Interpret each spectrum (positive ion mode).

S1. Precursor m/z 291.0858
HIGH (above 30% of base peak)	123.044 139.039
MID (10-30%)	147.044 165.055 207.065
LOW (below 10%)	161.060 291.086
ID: Putatively epicatechin (C15H14O6, [M+H]+): Oc1cc(O)c2c(c1)OC(c1ccc(O)c(O)c1)C(O)C2 The isomer 3`,4,4`,5,7-Pentahydroxyflavan (Oc1cc(O)c2c(c1)OC(c1ccc(O)c(O)c1)CC2O) fits about as well. RT 119 s.
Assigned peaks: 123.044 = C7H7O2+; 139.039 = C7H7O3+; 147.044 = C9H7O2+; 161.060 = C10H9O2+; 165.055 = C9H9O3+; 207.065 = C11H11O4+ (loss of C4H4O2); 291.086 = C15H15O6+ precursor

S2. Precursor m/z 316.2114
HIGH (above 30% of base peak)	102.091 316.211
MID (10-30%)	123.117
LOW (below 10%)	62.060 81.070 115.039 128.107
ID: Likely formula C16H29NO5 ([M+H]+, ion C16H30NO5+). RT 120 s.
Chance of each structure for C16H29NO5 [M+H]+: COC(=O)CCC(=O)OCCN1C(C)(C)CC(O)CC1(C)C: 0.11; CC1(C)CC(OC(=O)CCCC(=O)O)CC(C)(C)N1CCO (in silico): 0.03; COC(=O)CCC(=O)OC1CC(C)(C)N(CCO)C(C)(C)C1 (in silico): 0.03; other: 0.83
Assigned peaks: 62.060 = C2H8NO+; 81.070 = C6H9+; 102.091 = C5H12NO+; 115.039 = C5H7O3+; 123.117 = C9H15+; 128.107 = C7H14NO+; 316.211 = C16H30NO5+ precursor

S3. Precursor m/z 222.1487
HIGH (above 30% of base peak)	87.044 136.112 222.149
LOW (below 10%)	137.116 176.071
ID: Composition C13H20NO2+; not identified further. RT 122 s.
Assigned peaks: 87.044 = C4H7O2+; 136.112 = C9H14N+ (loss of C4H6O2); 222.149 = C13H20NO2+ precursor

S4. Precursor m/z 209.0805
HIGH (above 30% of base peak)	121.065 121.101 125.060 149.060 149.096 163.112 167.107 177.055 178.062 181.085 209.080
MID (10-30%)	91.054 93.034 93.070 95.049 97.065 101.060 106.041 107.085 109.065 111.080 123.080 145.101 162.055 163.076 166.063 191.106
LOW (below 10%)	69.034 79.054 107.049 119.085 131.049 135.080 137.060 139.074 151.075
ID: Composition C11H13O4+; not identified further. RT 125 s.
Assigned peaks: 69.034 = C4H5O+; 79.054 = C6H7+; 91.054 = C7H7+; 93.034 = C6H5O+; 93.070 = C7H9+; 95.049 = C6H7O+; 97.065 = C6H9O+; 101.060 = C5H9O2+; 106.041 = C7H6O+•; 107.049 = C7H7O+; 107.085 = C8H11+; 109.065 = C7H9O+; 111.080 = C7H11O+ (loss of C4H2O3); 119.085 = C9H11+ (loss of C2H2O4); 121.065 = C8H9O+ (loss of C3H4O3); 121.101 = C9H13+ (loss of C2O4); 123.080 = C8H11O+ (loss of C3H2O3); 125.060 = C7H9O2+ (loss of C4H4O2); 131.049 = C9H7O+ (loss of C2H6O3); 135.080 = C9H11O+ (loss of C2H2O3); 137.060 = C8H9O2+ (loss of C3H4O2); 139.074 = C8H11O2+ (loss of C3H2O2); 149.060 = C9H9O2+ (loss of C2H4O2); 151.075 = C9H11O2+ (loss of C2H2O2); 163.076 = C10H11O2+ (loss of CH2O2); 166.063 = C9H10O3+•; 177.055 = C10H9O3+ (loss of CH4O); 178.062 = C10H10O3+•; 181.085 = C10H13O3+ (loss of CO); 209.080 = C11H13O4+ precursor

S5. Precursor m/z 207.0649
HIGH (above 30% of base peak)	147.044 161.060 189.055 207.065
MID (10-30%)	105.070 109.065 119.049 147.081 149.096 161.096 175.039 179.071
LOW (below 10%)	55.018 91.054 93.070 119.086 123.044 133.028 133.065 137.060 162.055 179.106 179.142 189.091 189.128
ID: Composition C11H11O4+; not identified further. RT 125 s.
Assigned peaks: 55.018 = C3H3O+; 91.054 = C7H7+; 93.070 = C7H9+; 105.070 = C8H9+; 109.065 = C7H9O+ (loss of C4H2O3); 119.049 = C8H7O+ (loss of C3H4O3); 119.086 = C9H11+ (loss of C2O4); 123.044 = C7H7O2+ (loss of C4H4O2); 133.028 = C8H5O2+ (loss of C3H6O2); 133.065 = C9H9O+ (loss of C2H2O3); 137.060 = C8H9O2+ (loss of C3H2O2); 147.044 = C9H7O2+ (loss of C2H4O2); 161.060 = C10H9O2+ (loss of CH2O2); 175.039 = C10H7O3+ (loss of CH4O); 179.071 = C10H11O3+ (loss of CO); 189.055 = C11H9O3+ (loss of H2O); 207.065 = C11H11O4+ precursor

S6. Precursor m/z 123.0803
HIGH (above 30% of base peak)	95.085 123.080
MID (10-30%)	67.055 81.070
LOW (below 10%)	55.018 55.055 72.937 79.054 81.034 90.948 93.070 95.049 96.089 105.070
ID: Composition C8H11O+; not identified further. RT 127 s.
Assigned peaks: 55.018 = C3H3O+ (loss of C5H8); 55.055 = C4H7+ (loss of C4H4O); 67.055 = C5H7+ (loss of C3H4O); 79.054 = C6H7+ (loss of C2H4O); 81.034 = C5H5O+ (loss of C3H6); 81.070 = C6H9+ (loss of C2H2O); 93.070 = C7H9+ (loss of CH2O); 95.049 = C6H7O+ (loss of C2H4); 95.085 = C7H11+ (loss of CO); 105.070 = C8H9+ (loss of H2O); 123.080 = C8H11O+ precursor

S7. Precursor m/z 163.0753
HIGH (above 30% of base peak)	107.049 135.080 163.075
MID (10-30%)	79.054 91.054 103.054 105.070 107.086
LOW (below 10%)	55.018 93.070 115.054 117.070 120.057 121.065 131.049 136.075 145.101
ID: Composition C10H11O2+; not identified further. May be an in-source fragment. RT 128 s.
Assigned peaks: 55.018 = C3H3O+; 79.054 = C6H7+ (loss of C4H4O2); 91.054 = C7H7+ (loss of C3H4O2); 93.070 = C7H9+ (loss of C3H2O2); 103.054 = C8H7+ (loss of C2H4O2); 105.070 = C8H9+ (loss of C2H2O2); 107.049 = C7H7O+ (loss of C3H4O); 107.086 = C8H11+ (loss of C2O2); 115.054 = C9H7+ (loss of CH4O2); 117.070 = C9H9+ (loss of CH2O2); 121.065 = C8H9O+ (loss of C2H2O); 131.049 = C9H7O+ (loss of CH4O); 135.080 = C9H11O+ (loss of CO); 163.075 = C10H11O2+ precursor

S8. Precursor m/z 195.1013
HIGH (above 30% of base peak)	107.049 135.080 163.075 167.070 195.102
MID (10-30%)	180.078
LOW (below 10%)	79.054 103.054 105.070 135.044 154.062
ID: Likely formula C11H14O3 ([M+H]+, ion C11H15O3+). RT 128 s.
Chance of each structure for C11H14O3 [M+H]+: 2,6-Dimethoxy-4-(1-propenyl)phenol, CC=Cc1cc(OC)c(O)c(OC)c1: 0.46; COc1cc2c(c(OC)c1O)CCC2: 0.07; 2,4-dimethoxy-6-[(E)-prop-1-enyl]phenol, CC=Cc1cc(OC)cc(OC)c1O: 0.03; other: 0.44
Assigned peaks: 79.054 = C6H7+; 103.054 = C8H7+ (loss of C3H8O3); 105.070 = C8H9+ (loss of C3H6O3); 107.049 = C7H7O+ (loss of C4H8O2); 135.044 = C8H7O2+ (loss of C3H8O); 135.080 = C9H11O+ (loss of C2H4O2); 163.075 = C10H11O2+ (loss of CH4O); 167.070 = C9H11O3+ (loss of C2H4); 180.078 = C10H12O3+•; 195.102 = C11H15O3+ precursor

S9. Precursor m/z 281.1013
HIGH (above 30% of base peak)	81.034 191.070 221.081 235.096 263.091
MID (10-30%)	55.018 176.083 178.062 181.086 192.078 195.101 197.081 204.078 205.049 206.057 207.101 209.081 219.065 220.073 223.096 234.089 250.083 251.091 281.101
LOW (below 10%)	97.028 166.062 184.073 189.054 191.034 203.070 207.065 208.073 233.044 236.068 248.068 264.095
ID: Composition C14H17O6+; not identified further. RT 130 s.
Assigned peaks: 55.018 = C3H3O+; 81.034 = C5H5O+; 97.028 = C5H5O2+; 176.083 = C11H12O2+•; 178.062 = C10H10O3+•; 181.086 = C10H13O3+; 189.054 = C11H9O3+ (loss of C3H8O3); 191.034 = C10H7O4+ (loss of C4H10O2); 191.070 = C11H11O3+ (loss of C3H6O3); 192.078 = C11H12O3+•; 195.101 = C11H15O3+ (loss of C3H2O3); 197.081 = C10H13O4+ (loss of C4H4O2); 203.070 = C12H11O3+ (loss of C2H6O3); 204.078 = C12H12O3+•; 205.049 = C11H9O4+ (loss of C3H8O2); 206.057 = C11H10O4+•; 207.065 = C11H11O4+ (loss of C3H6O2); 207.101 = C12H15O3+ (loss of C2H2O3); 209.081 = C11H13O4+ (loss of C3H4O2); 219.065 = C12H11O4+ (loss of C2H6O2); 220.073 = C12H12O4+•; 221.081 = C12H13O4+ (loss of C2H4O2); 223.096 = C12H15O4+ (loss of C2H2O2); 233.044 = C12H9O5+ (loss of C2H8O); 234.089 = C13H14O4+•; 235.096 = C13H15O4+ (loss of CH2O2); 250.083 = C13H14O5+•; 251.091 = C13H15O5+ (loss of CH2O); 263.091 = C14H15O5+ (loss of H2O); 281.101 = C14H17O6+ precursor

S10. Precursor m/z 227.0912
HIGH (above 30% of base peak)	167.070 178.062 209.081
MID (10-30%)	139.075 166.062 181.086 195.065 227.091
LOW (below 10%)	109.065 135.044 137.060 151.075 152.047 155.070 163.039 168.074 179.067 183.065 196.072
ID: Composition C11H15O5+; not identified further. RT 130 s.
Assigned peaks: 109.065 = C7H9O+; 135.044 = C8H7O2+ (loss of C3H8O3); 137.060 = C8H9O2+ (loss of C3H6O3); 139.075 = C8H11O2+ (loss of C3H4O3); 151.075 = C9H11O2+ (loss of C2H4O3); 155.070 = C8H11O3+ (loss of C3H4O2); 163.039 = C9H7O3+ (loss of C2H8O2); 166.062 = C9H10O3+•; 167.070 = C9H11O3+ (loss of C2H4O2); 178.062 = C10H10O3+•; 181.086 = C10H13O3+ (loss of CH2O2); 183.065 = C9H11O4+ (loss of C2H4O); 195.065 = C10H11O4+ (loss of CH4O); 209.081 = C11H13O4+ (loss of H2O); 227.091 = C11H15O5+ precursor

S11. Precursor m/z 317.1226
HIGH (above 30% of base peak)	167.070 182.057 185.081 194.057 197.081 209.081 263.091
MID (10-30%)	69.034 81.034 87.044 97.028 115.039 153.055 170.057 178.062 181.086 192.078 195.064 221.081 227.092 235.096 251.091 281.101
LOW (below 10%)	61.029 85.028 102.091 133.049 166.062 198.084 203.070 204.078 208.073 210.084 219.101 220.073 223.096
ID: Likely formula C14H20O8 ([M+H]+, ion C14H21O8+). RT 130 s.
Assigned peaks: 61.029 = C2H5O2+; 69.034 = C4H5O+; 81.034 = C5H5O+; 85.028 = C4H5O2+; 87.044 = C4H7O2+; 97.028 = C5H5O2+; 115.039 = C5H7O3+; 133.049 = C5H9O4+; 153.055 = C8H9O3+; 167.070 = C9H11O3+; 170.057 = C8H10O4+•; 178.062 = C10H10O3+•; 181.086 = C10H13O3+; 182.057 = C9H10O4+•; 185.081 = C9H13O4+; 192.078 = C11H12O3+•; 194.057 = C10H10O4+•; 195.064 = C10H11O4+; 197.081 = C10H13O4+; 203.070 = C12H11O3+; 209.081 = C11H13O4+; 219.101 = C13H15O3+ (loss of CH6O5); 221.081 = C12H13O4+ (loss of C2H8O4); 223.096 = C12H15O4+ (loss of C2H6O4); 227.092 = C11H15O5+ (loss of C3H6O3); 235.096 = C13H15O4+ (loss of CH6O4); 251.091 = C13H15O5+ (loss of CH6O3); 263.091 = C14H15O5+ (loss of 3 H2O); 281.101 = C14H17O6+ (loss of 2 H2O)

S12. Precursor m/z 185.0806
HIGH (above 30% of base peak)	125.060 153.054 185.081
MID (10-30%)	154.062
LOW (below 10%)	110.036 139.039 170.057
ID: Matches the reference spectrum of 3,4,5-Trimethoxyphenol. Formula C9H12O4, ion [M+H]+, structure COc1cc(O)cc(OC)c1OC. May be an in-source fragment of S11. RT 130 s.
Assigned peaks: 125.060 = C7H9O2+ (loss of C2H4O2); 139.039 = C7H7O3+ (loss of C2H6O); 153.054 = C8H9O3+ (loss of CH4O); 154.062 = C8H10O3+•; 185.081 = C9H13O4+ precursor

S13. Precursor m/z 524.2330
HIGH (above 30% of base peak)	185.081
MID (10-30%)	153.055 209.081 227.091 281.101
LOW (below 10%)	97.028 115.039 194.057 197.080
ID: Likely formula C22H34O13 ([M+NH4]+, ion C22H38NO13+). RT 131 s.
Assigned peaks: 97.028 = C5H5O2+; 115.039 = C5H7O3+; 153.055 = C8H9O3+; 185.081 = C9H13O4+; 197.080 = C10H13O4+; 209.081 = C11H13O4+; 227.091 = C11H15O5+; 281.101 = C14H17O6+

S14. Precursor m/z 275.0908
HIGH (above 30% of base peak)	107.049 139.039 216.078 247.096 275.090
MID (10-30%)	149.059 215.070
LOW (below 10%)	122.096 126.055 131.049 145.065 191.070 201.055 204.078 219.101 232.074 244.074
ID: Composition C15H15O5+; not identified further. RT 134 s.
Assigned peaks: 107.049 = C7H7O+; 131.049 = C9H7O+; 139.039 = C7H7O3+; 145.065 = C10H9O+; 149.059 = C9H9O2+; 191.070 = C11H11O3+ (loss of C4H4O2); 201.055 = C12H9O3+ (loss of C3H6O2); 215.070 = C13H11O3+ (loss of C2H4O2); 216.078 = C13H12O3+•; 219.101 = C13H15O3+ (loss of C2O2); 247.096 = C14H15O4+ (loss of CO); 275.090 = C15H15O5+ precursor

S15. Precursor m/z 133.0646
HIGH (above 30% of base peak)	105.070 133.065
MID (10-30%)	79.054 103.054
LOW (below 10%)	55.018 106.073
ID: Composition C9H9O+; not identified further. RT 135 s.
Assigned peaks: 55.018 = C3H3O+ (loss of C6H6); 79.054 = C6H7+ (loss of C3H2O); 103.054 = C8H7+ (loss of CH2O); 105.070 = C8H9+ (loss of CO); 133.065 = C9H9O+ precursor

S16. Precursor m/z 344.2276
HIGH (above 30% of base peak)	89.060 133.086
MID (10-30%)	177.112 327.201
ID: C14H30O8, seen as [M+NH4]+; assigned to heptaethylene glycol, OCCOCCOCCOCCOCCOCCOCCO. RT 135 s.
Chance of each structure for C14H30O8 [M+NH4]+: heptaethylene glycol, OCCOCCOCCOCCOCCOCCOCCO: 0.96; other: 0.04
Assigned peaks: 89.060 = C4H9O2+ (piece *CCOCCO); 133.086 = C6H13O3+ (piece *CCOCCOCCO); 177.112 = C8H17O4+ (piece *CCOCCOCCOCCO); 327.201 = C14H31O8+ (loss of NH3)

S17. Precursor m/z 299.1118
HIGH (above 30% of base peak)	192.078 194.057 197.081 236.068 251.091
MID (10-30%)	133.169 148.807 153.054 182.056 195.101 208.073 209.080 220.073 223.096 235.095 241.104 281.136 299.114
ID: Composition C14H19O7+; not identified further. RT 136 s.
Assigned peaks: 153.054 = C8H9O3+; 192.078 = C11H12O3+•; 194.057 = C10H10O4+•; 195.101 = C11H15O3+; 197.081 = C10H13O4+; 208.073 = C11H12O4+•; 209.080 = C11H13O4+ (loss of C3H6O3); 220.073 = C12H12O4+•; 223.096 = C12H15O4+ (loss of C2H4O3); 235.095 = C13H15O4+ (loss of CH2O2 + H2O); 236.068 = C12H12O5+•; 251.091 = C13H15O5+ (loss of CH4O2); 299.114 = C14H19O7+ precursor

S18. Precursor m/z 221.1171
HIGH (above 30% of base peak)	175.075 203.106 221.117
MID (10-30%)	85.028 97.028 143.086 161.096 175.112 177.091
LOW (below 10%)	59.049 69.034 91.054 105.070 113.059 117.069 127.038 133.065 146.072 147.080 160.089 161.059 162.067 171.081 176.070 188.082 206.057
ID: Composition C13H17O3+; not identified further. RT 136 s.
Assigned peaks: 59.049 = C3H7O+; 69.034 = C4H5O+; 85.028 = C4H5O2+; 91.054 = C7H7+; 97.028 = C5H5O2+; 105.070 = C8H9+; 113.059 = C6H9O2+; 117.069 = C9H9+; 127.038 = C6H7O3+ (loss of C7H10); 133.065 = C9H9O+ (loss of C4H8O2); 143.086 = C11H11+ (loss of C2H6O3); 147.080 = C10H11O+ (loss of C3H6O2); 161.059 = C10H9O2+ (loss of C3H8O); 161.096 = C11H13O+ (loss of C2H4O2); 171.081 = C12H11O+ (loss of CH6O2); 175.075 = C11H11O2+ (loss of C2H6O); 175.112 = C12H15O+ (loss of CH2O2); 177.091 = C11H13O2+ (loss of C2H4O); 203.106 = C13H15O2+ (loss of H2O); 221.117 = C13H17O3+ precursor

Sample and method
Source: Homo sapiens
Instrument: Q Exactive
Time: visit 2
Method: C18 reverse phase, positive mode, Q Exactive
Extract: ethanol-water (9:1)
Treatment: sleep restriction/sleep loss
Material: stool
Data set: ONR Primary - Stool
Repository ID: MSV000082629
